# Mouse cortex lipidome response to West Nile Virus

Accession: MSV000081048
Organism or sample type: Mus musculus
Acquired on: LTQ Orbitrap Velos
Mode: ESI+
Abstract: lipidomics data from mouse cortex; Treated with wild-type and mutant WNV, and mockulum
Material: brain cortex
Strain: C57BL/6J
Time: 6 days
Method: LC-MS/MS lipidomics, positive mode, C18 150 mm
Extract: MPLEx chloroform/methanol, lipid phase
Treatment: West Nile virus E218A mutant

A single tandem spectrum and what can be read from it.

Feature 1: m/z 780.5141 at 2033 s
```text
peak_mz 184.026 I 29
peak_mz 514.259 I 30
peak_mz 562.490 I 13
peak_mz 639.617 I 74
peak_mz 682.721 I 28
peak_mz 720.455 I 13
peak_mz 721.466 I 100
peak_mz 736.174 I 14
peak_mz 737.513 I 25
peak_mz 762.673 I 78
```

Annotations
1 (780.5141): Unassigned.
